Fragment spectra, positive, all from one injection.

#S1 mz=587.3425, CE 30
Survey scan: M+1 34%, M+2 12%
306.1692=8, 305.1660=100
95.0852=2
No confident match or formula. Observed at 270 s.

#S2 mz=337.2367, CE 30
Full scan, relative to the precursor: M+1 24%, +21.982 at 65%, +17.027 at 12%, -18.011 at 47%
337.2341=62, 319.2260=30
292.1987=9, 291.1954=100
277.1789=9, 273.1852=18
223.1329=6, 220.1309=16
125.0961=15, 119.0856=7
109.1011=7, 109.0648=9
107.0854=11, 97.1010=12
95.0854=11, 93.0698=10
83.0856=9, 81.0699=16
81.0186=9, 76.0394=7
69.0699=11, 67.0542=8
Unassigned. Observed at 271 s.

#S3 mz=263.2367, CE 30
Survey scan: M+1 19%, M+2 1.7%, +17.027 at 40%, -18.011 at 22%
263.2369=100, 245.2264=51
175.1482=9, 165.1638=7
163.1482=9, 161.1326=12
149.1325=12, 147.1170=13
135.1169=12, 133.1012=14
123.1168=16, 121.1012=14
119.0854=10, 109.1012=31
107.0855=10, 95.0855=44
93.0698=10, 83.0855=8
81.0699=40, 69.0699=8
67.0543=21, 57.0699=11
The ion is C18H31O+. Likely class: Fatty Acyls. Confidence 1.00. Observed at 280 s.
Peak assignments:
  57.0699 C4H9+
  67.0543 C5H7+ (C13H24O lost)
  69.0699 C5H9+ (C13H22O lost)
  81.0699 C6H9+ (C12H22O lost)
  83.0855 C6H11+ (C12H20O lost)
  93.0698 C7H9+ (C11H22O lost)
  95.0855 C7H11+ (C11H20O lost)
  107.0855 C8H11+ (C10H20O lost)
  109.1012 C8H13+ (C10H18O lost)
  119.0854 C9H11+ (C9H20O lost)
  121.1012 C9H13+ (C9H18O lost)
  123.1168 C9H15+ (C9H16O lost)
  133.1012 C10H13+ (C8H18O lost)
  135.1169 C10H15+ (C8H16O lost)
  147.1170 C11H15+ (C7H16O lost)
  149.1325 C11H17+ (C7H14O lost)
  161.1326 C12H17+ (C6H14O lost)
  163.1482 C12H19+ (C6H12O lost)
  165.1638 C12H21+ (C6H10O lost)
  175.1482 C13H19+ (C5H12O lost)
  245.2264 C18H29+ (H2O lost)
  263.2369 C18H31O+ precursor

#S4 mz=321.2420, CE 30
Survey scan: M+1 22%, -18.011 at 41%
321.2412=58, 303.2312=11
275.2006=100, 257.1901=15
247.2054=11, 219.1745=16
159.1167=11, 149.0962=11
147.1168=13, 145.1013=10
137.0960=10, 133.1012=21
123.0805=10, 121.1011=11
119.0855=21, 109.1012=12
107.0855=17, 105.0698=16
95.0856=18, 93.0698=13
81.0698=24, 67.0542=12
The ion is C20H33O3+. May be an in-source fragment. Confidence 1.00. Observed at 275 s.
Peak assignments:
  67.0542 C5H7+
  81.0698 C6H9+
  93.0698 C7H9+
  95.0856 C7H11+
  105.0698 C8H9+
  107.0855 C8H11+
  109.1012 C8H13+
  119.0855 C9H11+
  121.1011 C9H13+
  123.0805 C8H11O+ (C12H22O2 lost)
  133.1012 C10H13+ (C10H20O3 lost)
  137.0960 C9H13O+ (C11H20O2 lost)
  145.1013 C11H13+ (C9H20O3 lost)
  147.1168 C11H15+ (C9H18O3 lost)
  149.0962 C10H13O+ (C10H20O2 lost)
  159.1167 C12H15+ (C8H18O3 lost)
  219.1745 C15H23O+ (C5H10O2 lost)
  247.2054 C17H27O+ (C3H6O2 lost)
  257.1901 C18H25O+ (C2H8O2 lost)
  275.2006 C18H27O2+ (C2H6O lost)
  303.2312 C20H31O2+ (H2O lost)
  321.2412 C20H33O3+ precursor

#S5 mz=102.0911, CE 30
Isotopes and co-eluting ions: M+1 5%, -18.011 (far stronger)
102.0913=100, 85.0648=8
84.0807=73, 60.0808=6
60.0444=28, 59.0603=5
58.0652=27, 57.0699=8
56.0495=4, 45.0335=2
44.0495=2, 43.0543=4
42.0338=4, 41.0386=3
The ion is C5H12NO+. Confidence 1.00. Observed at 279 s.
Peak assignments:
  41.0386 C3H5+ (C2H7NO lost)
  42.0338 C2H4N+ (C3H8O lost)
  43.0543 C3H7+ (C2H5NO lost)
  56.0495 C3H6N+ (C2H6O lost)
  57.0699 C4H9+ (CH3NO lost)
  58.0652 C3H8N+ (C2H4O lost)
  60.0444 C2H6NO+ (C3H6 lost)
  60.0808 C3H10N+ (C2H2O lost)
  84.0807 C5H10N+ (H2O lost)
  85.0648 C5H9O+ (NH3 lost)
  102.0913 C5H12NO+ precursor

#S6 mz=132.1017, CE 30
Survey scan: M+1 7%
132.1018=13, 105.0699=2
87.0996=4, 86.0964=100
Ion C6H14NO2+, likely [M+H]+ of C6H13NO2; structure open. Likely class: Carboxylic acids and derivatives. Confidence 0.99. Observed at 278 s.
Peak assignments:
  86.0964 C5H12N+ (CH2O2 lost)
  132.1018 C6H14NO2+ precursor
Structure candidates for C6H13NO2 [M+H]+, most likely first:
  0.07 2-(propylamino)propanoic acid, CCCNC(C)C(=O)O
  0.07 Leucine, CC(C)CC(N)C(=O)O
  0.86 something else

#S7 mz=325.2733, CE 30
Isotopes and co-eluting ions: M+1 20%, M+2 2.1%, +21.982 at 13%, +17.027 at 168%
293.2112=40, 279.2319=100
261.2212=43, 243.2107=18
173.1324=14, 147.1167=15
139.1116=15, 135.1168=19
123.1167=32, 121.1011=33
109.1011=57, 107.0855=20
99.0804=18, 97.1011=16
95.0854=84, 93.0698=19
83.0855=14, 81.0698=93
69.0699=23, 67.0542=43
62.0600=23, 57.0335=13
The ion is C20H37O3+. Confidence 0.99. Observed at 270 s.
Peak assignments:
  57.0335 C3H5O+
  67.0542 C5H7+
  69.0699 C5H9+
  81.0698 C6H9+
  83.0855 C6H11+
  93.0698 C7H9+
  95.0854 C7H11+
  97.1011 C7H13+
  99.0804 C6H11O+
  107.0855 C8H11+
  109.1011 C8H13+
  121.1011 C9H13+
  123.1167 C9H15+
  135.1168 C10H15+ (C10H22O3 lost)
  139.1116 C9H15O+ (C11H22O2 lost)
  147.1167 C11H15+ (C9H22O3 lost)
  173.1324 C13H17+ (C7H20O3 lost)
  243.2107 C18H27+ (C2H10O3 lost)
  261.2212 C18H29O+ (C2H8O2 lost)
  279.2319 C18H31O2+ (C2H6O lost)

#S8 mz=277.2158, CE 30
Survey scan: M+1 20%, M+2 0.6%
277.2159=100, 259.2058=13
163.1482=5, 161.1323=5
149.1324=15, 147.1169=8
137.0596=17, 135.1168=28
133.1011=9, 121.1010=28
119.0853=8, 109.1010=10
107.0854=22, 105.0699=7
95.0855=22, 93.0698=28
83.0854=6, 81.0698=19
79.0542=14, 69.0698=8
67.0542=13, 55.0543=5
The ion is C18H29O2+. Likely class: Fatty Acyls. Confidence 1.00. Observed at 272 s.
Peak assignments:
  55.0543 C4H7+
  67.0542 C5H7+
  69.0698 C5H9+
  79.0542 C6H7+ (C12H22O2 lost)
  81.0698 C6H9+ (C12H20O2 lost)
  83.0854 C6H11+ (C12H18O2 lost)
  93.0698 C7H9+ (C11H20O2 lost)
  95.0855 C7H11+ (C11H18O2 lost)
  105.0699 C8H9+ (C10H20O2 lost)
  107.0854 C8H11+ (C10H18O2 lost)
  109.1010 C8H13+ (C10H16O2 lost)
  119.0853 C9H11+ (C9H18O2 lost)
  121.1010 C9H13+ (C9H16O2 lost)
  133.1011 C10H13+ (C8H16O2 lost)
  135.1168 C10H15+ (C8H14O2 lost)
  137.0596 C8H9O2+ (C10H20 lost)
  147.1169 C11H15+ (C7H14O2 lost)
  149.1324 C11H17+ (C7H12O2 lost)
  161.1323 C12H17+ (C6H12O2 lost)
  163.1482 C12H19+ (C6H10O2 lost)
  259.2058 C18H27O+ (H2O lost)
  277.2159 C18H29O2+ precursor

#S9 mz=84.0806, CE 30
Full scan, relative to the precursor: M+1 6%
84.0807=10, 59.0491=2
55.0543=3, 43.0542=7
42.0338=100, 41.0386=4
The ion is C5H10N+. Likely class: Organonitrogen compounds. Confidence 0.99. Observed at 271 s.
Peak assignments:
  42.0338 C2H4N+ (C3H6 lost)
  43.0542 C3H7+ (C2H3N lost)
  84.0807 C5H10N+ precursor

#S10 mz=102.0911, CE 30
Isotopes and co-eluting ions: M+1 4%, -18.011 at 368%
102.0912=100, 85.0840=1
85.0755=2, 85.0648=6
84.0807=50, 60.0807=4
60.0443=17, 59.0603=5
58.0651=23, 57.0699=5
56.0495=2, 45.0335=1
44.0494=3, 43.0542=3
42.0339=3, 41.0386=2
The ion is C5H12NO+. May be an in-source fragment. Confidence 1.00. Observed at 272 s.
Peak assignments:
  41.0386 C3H5+ (C2H7NO lost)
  42.0339 C2H4N+ (C3H8O lost)
  43.0542 C3H7+ (C2H5NO lost)
  44.0494 C2H6N+ (C3H6O lost)
  56.0495 C3H6N+ (C2H6O lost)
  57.0699 C4H9+ (CH3NO lost)
  58.0651 C3H8N+ (C2H4O lost)
  60.0443 C2H6NO+ (C3H6 lost)
  60.0807 C3H10N+ (C2H2O lost)
  84.0807 C5H10N+ (H2O lost)
  85.0648 C5H9O+ (NH3 lost)
  102.0912 C5H12NO+ precursor

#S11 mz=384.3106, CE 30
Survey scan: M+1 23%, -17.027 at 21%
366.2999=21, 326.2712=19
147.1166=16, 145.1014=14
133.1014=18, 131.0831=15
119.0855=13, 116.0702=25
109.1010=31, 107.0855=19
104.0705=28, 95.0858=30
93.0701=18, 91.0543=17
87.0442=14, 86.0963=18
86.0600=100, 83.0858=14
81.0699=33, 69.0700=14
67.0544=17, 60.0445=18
The ion is C22H42NO4+. Confidence 1.00. Observed at 269 s.
Peak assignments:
  60.0445 C2H6NO+
  67.0544 C5H7+
  69.0700 C5H9+
  81.0699 C6H9+
  83.0858 C6H11+
  86.0600 C4H8NO+
  86.0963 C5H12N+
  87.0442 C4H7O2+
  91.0543 C7H7+
  93.0701 C7H9+
  95.0858 C7H11+
  104.0705 C4H10NO2+
  107.0855 C8H11+
  109.1010 C8H13+
  116.0702 C5H10NO2+
  119.0855 C9H11+
  133.1014 C10H13+
  145.1014 C11H13+
  147.1166 C11H15+
  366.2999 C22H40NO3+ (H2O lost)

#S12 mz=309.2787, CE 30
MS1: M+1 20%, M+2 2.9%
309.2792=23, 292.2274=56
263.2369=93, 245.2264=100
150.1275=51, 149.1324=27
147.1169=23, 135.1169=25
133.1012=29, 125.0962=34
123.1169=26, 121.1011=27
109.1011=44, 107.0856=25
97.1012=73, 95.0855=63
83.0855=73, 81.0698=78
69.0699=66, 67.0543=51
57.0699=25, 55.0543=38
The ion is C20H37O2+. Likely class: Fatty Acyls. Confidence 1.00. Observed at 279 s.
Peak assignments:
  55.0543 C4H7+
  57.0699 C4H9+
  67.0543 C5H7+
  69.0699 C5H9+
  81.0698 C6H9+
  83.0855 C6H11+
  95.0855 C7H11+
  97.1012 C7H13+
  107.0856 C8H11+
  109.1011 C8H13+
  121.1011 C9H13+ (C11H24O2 lost)
  123.1169 C9H15+ (C11H22O2 lost)
  125.0962 C8H13O+ (C12H24O lost)
  133.1012 C10H13+ (C10H24O2 lost)
  135.1169 C10H15+ (C10H22O2 lost)
  147.1169 C11H15+ (C9H22O2 lost)
  149.1324 C11H17+ (C9H20O2 lost)
  245.2264 C18H29+ (C2H8O2 lost)
  263.2369 C18H31O+ (C2H6O lost)
  309.2792 C20H37O2+ precursor

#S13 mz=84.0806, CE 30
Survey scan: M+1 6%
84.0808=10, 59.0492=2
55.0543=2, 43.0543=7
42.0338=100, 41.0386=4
The ion is C5H10N+. Likely class: Organonitrogen compounds. Confidence 0.99. Observed at 278 s.
Peak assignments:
  42.0338 C2H4N+ (C3H6 lost)
  43.0543 C3H7+ (C2H3N lost)
  84.0808 C5H10N+ precursor

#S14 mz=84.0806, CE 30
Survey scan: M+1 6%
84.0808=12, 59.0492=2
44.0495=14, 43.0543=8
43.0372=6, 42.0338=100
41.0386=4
The ion is C5H10N+. Likely class: Organonitrogen compounds. Confidence 0.99. Observed at 280 s.
Peak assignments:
  41.0386 C3H5+ (C2H5N lost)
  42.0338 C2H4N+ (C3H6 lost)
  43.0543 C3H7+ (C2H3N lost)
  44.0495 C2H6N+ (C3H4 lost)
  84.0808 C5H10N+ precursor

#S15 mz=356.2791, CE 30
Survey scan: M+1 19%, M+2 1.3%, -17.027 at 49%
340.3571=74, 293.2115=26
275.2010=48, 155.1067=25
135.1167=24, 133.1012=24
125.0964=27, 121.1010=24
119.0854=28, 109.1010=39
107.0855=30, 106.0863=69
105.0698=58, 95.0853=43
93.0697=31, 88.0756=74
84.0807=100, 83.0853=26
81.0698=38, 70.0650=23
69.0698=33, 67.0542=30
The ion is C20H38NO4+. Confidence 0.98. Observed at 273 s.
Peak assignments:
  67.0542 C5H7+
  69.0698 C5H9+
  81.0698 C6H9+
  83.0853 C6H11+
  93.0697 C7H9+
  95.0853 C7H11+
  105.0698 C8H9+
  107.0855 C8H11+
  109.1010 C8H13+
  119.0854 C9H11+
  121.1010 C9H13+
  125.0964 C8H13O+
  133.1012 C10H13+
  135.1167 C10H15+
  155.1067 C9H15O2+
  275.2010 C18H27O2+ (C2H11NO2 lost)
  293.2115 C18H29O3+ (C2H9NO lost)

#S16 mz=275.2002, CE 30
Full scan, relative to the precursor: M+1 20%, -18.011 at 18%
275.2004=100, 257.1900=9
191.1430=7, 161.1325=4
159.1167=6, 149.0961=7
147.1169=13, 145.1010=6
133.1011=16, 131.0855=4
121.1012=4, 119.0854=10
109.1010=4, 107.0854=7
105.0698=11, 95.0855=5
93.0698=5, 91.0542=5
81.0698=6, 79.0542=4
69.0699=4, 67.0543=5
The ion is C18H27O2+. Likely class: Fatty Acyls. Confidence 1.00. Observed at 272 s.
Peak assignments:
  67.0543 C5H7+
  69.0699 C5H9+
  79.0542 C6H7+ (C12H20O2 lost)
  81.0698 C6H9+ (C12H18O2 lost)
  91.0542 C7H7+ (C11H20O2 lost)
  93.0698 C7H9+ (C11H18O2 lost)
  95.0855 C7H11+ (C11H16O2 lost)
  105.0698 C8H9+ (C10H18O2 lost)
  107.0854 C8H11+ (C10H16O2 lost)
  109.1010 C8H13+ (C10H14O2 lost)
  119.0854 C9H11+ (C9H16O2 lost)
  121.1012 C9H13+ (C9H14O2 lost)
  131.0855 C10H11+ (C8H16O2 lost)
  133.1011 C10H13+ (C8H14O2 lost)
  145.1010 C11H13+ (C7H14O2 lost)
  147.1169 C11H15+ (C7H12O2 lost)
  149.0961 C10H13O+ (C8H14O lost)
  159.1167 C12H15+ (C6H12O2 lost)
  161.1325 C12H17+ (C6H10O2 lost)
  191.1430 C13H19O+ (C5H8O lost)
  257.1900 C18H25O+ (H2O lost)
  275.2004 C18H27O2+ precursor

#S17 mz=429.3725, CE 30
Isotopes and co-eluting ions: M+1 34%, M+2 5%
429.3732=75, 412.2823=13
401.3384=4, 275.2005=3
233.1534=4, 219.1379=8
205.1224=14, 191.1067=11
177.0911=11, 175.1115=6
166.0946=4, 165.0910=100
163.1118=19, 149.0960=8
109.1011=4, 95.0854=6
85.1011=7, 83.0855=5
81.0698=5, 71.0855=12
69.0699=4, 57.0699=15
The ion is C29H49O2+. Confidence 0.99. Observed at 279 s.
Peak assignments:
  57.0699 C4H9+
  69.0699 C5H9+
  71.0855 C5H11+
  81.0698 C6H9+
  83.0855 C6H11+
  85.1011 C6H13+
  95.0854 C7H11+
  109.1011 C8H13+
  149.0960 C10H13O+
  163.1118 C11H15O+
  165.0910 C10H13O2+
  175.1115 C12H15O+
  177.0911 C11H13O2+
  191.1067 C12H15O2+
  205.1224 C13H17O2+
  219.1379 C14H19O2+
  233.1534 C15H21O2+ (C14H28 lost)
  429.3732 C29H49O2+ precursor

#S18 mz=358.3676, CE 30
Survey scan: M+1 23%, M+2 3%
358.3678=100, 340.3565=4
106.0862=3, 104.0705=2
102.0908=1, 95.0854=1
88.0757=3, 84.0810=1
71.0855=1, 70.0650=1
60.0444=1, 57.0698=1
The ion is C22H48NO2+. Confidence 1.00. Observed at 275 s.
Peak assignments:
  57.0698 C4H9+
  71.0855 C5H11+
  95.0854 C7H11+
  340.3565 C22H46NO+ (H2O lost)
  358.3678 C22H48NO2+ precursor

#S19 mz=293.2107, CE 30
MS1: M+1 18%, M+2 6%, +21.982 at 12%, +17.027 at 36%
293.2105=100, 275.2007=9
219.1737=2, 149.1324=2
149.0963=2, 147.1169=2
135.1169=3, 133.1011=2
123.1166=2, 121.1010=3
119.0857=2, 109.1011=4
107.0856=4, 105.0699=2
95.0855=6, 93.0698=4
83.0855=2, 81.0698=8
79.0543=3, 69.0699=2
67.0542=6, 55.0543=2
The ion is C18H29O3+. Confidence 1.00. Observed at 275 s.
Peak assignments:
  55.0543 C4H7+
  67.0542 C5H7+
  69.0699 C5H9+
  79.0543 C6H7+
  81.0698 C6H9+
  83.0855 C6H11+
  93.0698 C7H9+
  95.0855 C7H11+ (C11H18O3 lost)
  105.0699 C8H9+ (C10H20O3 lost)
  107.0856 C8H11+ (C10H18O3 lost)
  109.1011 C8H13+ (C10H16O3 lost)
  119.0857 C9H11+ (C9H18O3 lost)
  121.1010 C9H13+ (C9H16O3 lost)
  123.1166 C9H15+ (C9H14O3 lost)
  133.1011 C10H13+ (C8H16O3 lost)
  135.1169 C10H15+ (C8H14O3 lost)
  147.1169 C11H15+ (C7H14O3 lost)
  149.0963 C10H13O+ (C8H16O2 lost)
  149.1324 C11H17+ (C7H12O3 lost)
  219.1737 C15H23O+ (C3H6O2 lost)
  275.2007 C18H27O2+ (H2O lost)
  293.2105 C18H29O3+ precursor

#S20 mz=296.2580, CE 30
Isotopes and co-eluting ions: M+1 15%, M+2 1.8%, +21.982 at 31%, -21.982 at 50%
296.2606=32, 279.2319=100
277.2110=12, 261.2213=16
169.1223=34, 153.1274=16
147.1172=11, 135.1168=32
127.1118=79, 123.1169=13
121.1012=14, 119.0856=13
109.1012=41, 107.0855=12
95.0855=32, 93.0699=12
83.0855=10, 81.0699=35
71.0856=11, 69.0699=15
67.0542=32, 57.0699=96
The ion is C18H34NO2+. Confidence 0.99. Observed at 269 s.
Peak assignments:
  57.0699 C4H9+
  67.0542 C5H7+
  69.0699 C5H9+
  71.0856 C5H11+
  81.0699 C6H9+
  83.0855 C6H11+
  93.0699 C7H9+
  95.0855 C7H11+
  107.0855 C8H11+ (C10H23NO2 lost)
  109.1012 C8H13+ (C10H21NO2 lost)
  119.0856 C9H11+ (C9H23NO2 lost)
  121.1012 C9H13+ (C9H21NO2 lost)
  123.1169 C9H15+ (C9H19NO2 lost)
  127.1118 C8H15O+ (C10H19NO lost)
  135.1168 C10H15+ (C8H19NO2 lost)
  147.1172 C11H15+ (C7H19NO2 lost)
  153.1274 C10H17O+ (C8H17NO lost)
  169.1223 C10H17O2+ (C8H17N lost)
  261.2213 C18H29O+ (H2O + NH3 lost)
  279.2319 C18H31O2+ (NH3 lost)
  296.2606 C18H34NO2+ precursor

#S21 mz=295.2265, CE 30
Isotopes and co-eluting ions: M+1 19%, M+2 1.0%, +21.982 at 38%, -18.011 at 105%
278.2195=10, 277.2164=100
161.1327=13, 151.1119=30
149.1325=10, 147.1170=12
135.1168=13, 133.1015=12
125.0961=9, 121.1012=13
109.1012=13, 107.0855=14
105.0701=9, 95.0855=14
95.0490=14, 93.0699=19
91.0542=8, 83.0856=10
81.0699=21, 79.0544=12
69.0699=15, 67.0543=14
The ion is C18H31O3+. Confidence 1.00. Observed at 281 s.
Peak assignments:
  67.0543 C5H7+
  69.0699 C5H9+
  79.0544 C6H7+
  81.0699 C6H9+
  83.0856 C6H11+
  91.0542 C7H7+
  93.0699 C7H9+
  95.0490 C6H7O+
  95.0855 C7H11+
  105.0701 C8H9+ (C10H22O3 lost)
  107.0855 C8H11+ (C10H20O3 lost)
  109.1012 C8H13+ (C10H18O3 lost)
  121.1012 C9H13+ (C9H18O3 lost)
  125.0961 C8H13O+ (C10H18O2 lost)
  133.1015 C10H13+ (C8H18O3 lost)
  135.1168 C10H15+ (C8H16O3 lost)
  147.1170 C11H15+ (C7H16O3 lost)
  149.1325 C11H17+ (C7H14O3 lost)
  151.1119 C10H15O+ (C8H16O2 lost)
  161.1327 C12H17+ (C6H14O3 lost)
  277.2164 C18H29O2+ (H2O lost)

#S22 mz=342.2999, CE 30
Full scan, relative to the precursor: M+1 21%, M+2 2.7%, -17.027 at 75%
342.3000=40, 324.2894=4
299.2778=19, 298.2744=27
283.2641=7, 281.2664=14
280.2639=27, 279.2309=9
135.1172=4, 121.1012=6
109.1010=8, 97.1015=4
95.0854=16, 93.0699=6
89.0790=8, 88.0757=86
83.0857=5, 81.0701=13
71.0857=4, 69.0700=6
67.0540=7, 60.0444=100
Tentative composition C20H40NO3+. Confidence 0.81. Observed at 271 s.
Peak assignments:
  60.0444 C2H6NO+
  67.0540 C5H7+
  69.0700 C5H9+
  71.0857 C5H11+
  81.0701 C6H9+
  83.0857 C6H11+
  88.0757 C4H10NO+
  93.0699 C7H9+
  95.0854 C7H11+
  97.1015 C7H13+
  109.1010 C8H13+
  121.1012 C9H13+
  135.1172 C10H15+
  279.2309 C18H31O2+ (C2H9NO lost)
  280.2639 C18H34NO+ (C2H6O2 lost)
  283.2641 C18H35O2+ (C2H5NO lost)
  298.2744 C18H36NO2+ (C2H4O lost)
  324.2894 C20H38NO2+ (H2O lost)
  342.3000 C20H40NO3+ precursor

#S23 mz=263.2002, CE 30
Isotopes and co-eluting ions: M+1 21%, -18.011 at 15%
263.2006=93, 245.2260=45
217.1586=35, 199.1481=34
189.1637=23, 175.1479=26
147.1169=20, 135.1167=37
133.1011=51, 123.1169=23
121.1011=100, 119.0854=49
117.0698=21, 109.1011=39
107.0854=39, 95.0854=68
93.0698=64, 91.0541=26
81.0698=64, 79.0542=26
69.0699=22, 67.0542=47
The ion is C17H27O2+. Likely class: Fatty Acyls. Confidence 1.00. Observed at 273 s.
Peak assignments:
  67.0542 C5H7+ (C12H20O2 lost)
  69.0699 C5H9+ (C12H18O2 lost)
  79.0542 C6H7+ (C11H20O2 lost)
  81.0698 C6H9+ (C11H18O2 lost)
  91.0541 C7H7+ (C10H20O2 lost)
  93.0698 C7H9+ (C10H18O2 lost)
  95.0854 C7H11+ (C10H16O2 lost)
  107.0854 C8H11+ (C9H16O2 lost)
  109.1011 C8H13+ (C9H14O2 lost)
  117.0698 C9H9+ (C8H18O2 lost)
  119.0854 C9H11+ (C8H16O2 lost)
  121.1011 C9H13+ (C8H14O2 lost)
  123.1169 C9H15+ (C8H12O2 lost)
  133.1011 C10H13+ (C7H14O2 lost)
  135.1167 C10H15+ (C7H12O2 lost)
  147.1169 C11H15+ (C6H12O2 lost)
  175.1479 C13H19+ (C4H8O2 lost)
  189.1637 C14H21+ (C3H6O2 lost)
  199.1481 C15H19+ (C2H8O2 lost)
  217.1586 C15H21O+ (C2H6O lost)
  263.2006 C17H27O2+ precursor

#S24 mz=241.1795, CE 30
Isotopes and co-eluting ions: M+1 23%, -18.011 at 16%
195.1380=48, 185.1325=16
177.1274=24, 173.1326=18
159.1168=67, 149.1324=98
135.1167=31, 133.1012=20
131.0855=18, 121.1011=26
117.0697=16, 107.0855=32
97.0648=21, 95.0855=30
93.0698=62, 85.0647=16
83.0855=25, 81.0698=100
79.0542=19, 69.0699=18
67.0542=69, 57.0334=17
The ion is C14H25O3+. May be an in-source fragment. Confidence 0.98. Observed at 274 s.
Peak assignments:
  57.0334 C3H5O+ (C11H20O2 lost)
  67.0542 C5H7+ (C9H18O3 lost)
  69.0699 C5H9+ (C9H16O3 lost)
  79.0542 C6H7+ (C8H18O3 lost)
  81.0698 C6H9+ (C8H16O3 lost)
  83.0855 C6H11+ (C8H14O3 lost)
  85.0647 C5H9O+ (C9H16O2 lost)
  93.0698 C7H9+ (C7H16O3 lost)
  95.0855 C7H11+ (C7H14O3 lost)
  97.0648 C6H9O+ (C8H16O2 lost)
  107.0855 C8H11+ (C6H14O3 lost)
  117.0697 C9H9+ (C5H16O3 lost)
  121.1011 C9H13+ (C5H12O3 lost)
  131.0855 C10H11+ (C4H14O3 lost)
  135.1167 C10H15+ (C4H10O3 lost)
  149.1324 C11H17+ (C3H8O3 lost)
  159.1168 C12H15+ (C2H10O3 lost)
  173.1326 C13H17+ (CH8O3 lost)
  177.1274 C12H17O+ (C2H8O2 lost)
  195.1380 C12H19O2+ (C2H6O lost)

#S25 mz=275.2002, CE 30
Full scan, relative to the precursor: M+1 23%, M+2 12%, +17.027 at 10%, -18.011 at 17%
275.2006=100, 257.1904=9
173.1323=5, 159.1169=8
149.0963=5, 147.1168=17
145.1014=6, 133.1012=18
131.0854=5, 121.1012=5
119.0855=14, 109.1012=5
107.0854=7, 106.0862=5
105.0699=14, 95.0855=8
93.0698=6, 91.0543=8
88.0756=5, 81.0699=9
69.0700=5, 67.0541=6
The ion is best explained as C18H27O2+. Observed at 278 s.
Peak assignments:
  67.0541 C5H7+
  69.0700 C5H9+
  81.0699 C6H9+ (C12H18O2 lost)
  91.0543 C7H7+ (C11H20O2 lost)
  93.0698 C7H9+ (C11H18O2 lost)
  95.0855 C7H11+ (C11H16O2 lost)
  105.0699 C8H9+ (C10H18O2 lost)
  107.0854 C8H11+ (C10H16O2 lost)
  109.1012 C8H13+ (C10H14O2 lost)
  119.0855 C9H11+ (C9H16O2 lost)
  121.1012 C9H13+ (C9H14O2 lost)
  131.0854 C10H11+ (C8H16O2 lost)
  133.1012 C10H13+ (C8H14O2 lost)
  145.1014 C11H13+ (C7H14O2 lost)
  147.1168 C11H15+ (C7H12O2 lost)
  149.0963 C10H13O+ (C8H14O lost)
  159.1169 C12H15+ (C6H12O2 lost)
  173.1323 C13H17+ (C5H10O2 lost)
  257.1904 C18H25O+ (H2O lost)
  275.2006 C18H27O2+ precursor

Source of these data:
Organism: Medicago sativa (alfalfa silage)
Acquired on: Thermo Orbitrap Exploris 120
Study design: Alfalfa silage was prepared with or without a Lactiplantibacillus plantarum BX62 inoculant and analysed by untargeted metabolomics. The study asks whether inoculation changes silage flavonoid content, which is linked to higher milk fat in goats fed the silage.
Material: alfalfa silage
Method: positive mode
Treatment: no inoculation (water spray control)
Sample metadata: sample source: CK Silage; factor: No inoculation
Project: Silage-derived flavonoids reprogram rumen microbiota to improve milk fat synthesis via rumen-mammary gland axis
